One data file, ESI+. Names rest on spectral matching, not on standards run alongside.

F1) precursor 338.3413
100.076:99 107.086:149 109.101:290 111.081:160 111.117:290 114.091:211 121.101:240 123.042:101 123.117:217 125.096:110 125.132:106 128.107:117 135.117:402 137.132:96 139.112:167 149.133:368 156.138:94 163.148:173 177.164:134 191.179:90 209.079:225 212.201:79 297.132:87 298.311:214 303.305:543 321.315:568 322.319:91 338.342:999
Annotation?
Tentative: FA 22:1 amide (C22H43NO, [M+H]+). The chain is known only by its carbons and double bonds. Compound class: fatty acid amide. Elutes at 8.6 min.
Assigned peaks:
  109.101 = C8H13+
  111.117 = C8H15+
  114.091 = C6H12NO+
  121.101 = C9H13+
  123.117 = C9H15+
  125.132 = C9H17+
  128.107 = C7H14NO+
  135.117 = C10H15+
  137.132 = C10H17+
  139.112 = C9H15O+
  149.133 = C11H17+
  156.138 = C9H18NO+
  163.148 = C12H19+
  177.164 = C13H21+
  212.201 = C13H26NO+
  303.305 = C22H39+ loss of H2O + NH3
  321.315 = C22H41O+ loss of NH3
  338.342 = C22H44NO+ precursor

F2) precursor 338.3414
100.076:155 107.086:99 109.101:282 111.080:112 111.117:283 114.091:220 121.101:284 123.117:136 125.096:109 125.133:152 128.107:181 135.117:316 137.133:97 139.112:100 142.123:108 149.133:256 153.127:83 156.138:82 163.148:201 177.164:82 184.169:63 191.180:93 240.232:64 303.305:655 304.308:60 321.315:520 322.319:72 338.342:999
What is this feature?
FA 22:1 amide, C22H43NO, [M+H]+ (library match). (fatty acid amide). Elutes at 8.9 min.
Assigned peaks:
  109.101 = C8H13+
  111.117 = C8H15+
  114.091 = C6H12NO+
  121.101 = C9H13+
  123.117 = C9H15+
  125.133 = C9H17+
  128.107 = C7H14NO+
  135.117 = C10H15+
  137.133 = C10H17+
  139.112 = C9H15O+
  142.123 = C8H16NO+
  149.133 = C11H17+
  153.127 = C10H17O+
  156.138 = C9H18NO+
  163.148 = C12H19+
  177.164 = C13H21+
  184.169 = C11H22NO+
  240.232 = C15H30NO+ loss of C7H14
  303.305 = C22H39+ loss of H2O + NH3
  321.315 = C22H41O+ loss of NH3
  338.342 = C22H44NO+ precursor

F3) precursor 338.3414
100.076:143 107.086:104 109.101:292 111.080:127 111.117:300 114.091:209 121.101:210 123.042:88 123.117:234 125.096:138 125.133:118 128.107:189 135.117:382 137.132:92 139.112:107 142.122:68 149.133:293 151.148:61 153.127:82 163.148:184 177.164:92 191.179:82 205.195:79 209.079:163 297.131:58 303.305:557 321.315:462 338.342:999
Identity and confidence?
Level 3: C22H43NO | [M+H]+ | FA 22:1 amide or isomer. The chain is known only by its carbons and double bonds. (fatty acid amide). Elutes at 8.5 min.
Assigned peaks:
  109.101 = C8H13+
  111.117 = C8H15+
  114.091 = C6H12NO+
  121.101 = C9H13+
  123.117 = C9H15+
  125.133 = C9H17+
  128.107 = C7H14NO+
  135.117 = C10H15+
  137.132 = C10H17+
  139.112 = C9H15O+
  142.122 = C8H16NO+
  149.133 = C11H17+
  151.148 = C11H19+
  153.127 = C10H17O+
  163.148 = C12H19+
  177.164 = C13H21+
  303.305 = C22H39+ loss of H2O + NH3
  321.315 = C22H41O+ loss of NH3
  338.342 = C22H44NO+ precursor

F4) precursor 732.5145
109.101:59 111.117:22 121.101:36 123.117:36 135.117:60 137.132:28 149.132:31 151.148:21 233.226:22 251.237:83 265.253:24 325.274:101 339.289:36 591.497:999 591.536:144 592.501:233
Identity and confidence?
Ion C39H75NO9P+; neutral C39H74NO9P, RDBE 4; structure open. Elutes at 8.5 min.
Assigned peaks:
  109.101 = C8H13+
  135.117 = C10H15+
  251.237 = C17H31O+
  325.274 = C20H37O3+
  591.497 = C37H67O5+
  591.536 = C38H71O4+

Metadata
Species: Streptomyces sp.
Acquired on: Q Exactive
Study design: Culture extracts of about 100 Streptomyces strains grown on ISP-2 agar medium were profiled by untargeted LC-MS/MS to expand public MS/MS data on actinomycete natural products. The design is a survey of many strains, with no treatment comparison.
Sample metadata: extract: methanol; material: culture extract; time: 14 days; medium: ISP-2 agar; method: C18 reversed phase, positive mode DDA, Q Exactive
Data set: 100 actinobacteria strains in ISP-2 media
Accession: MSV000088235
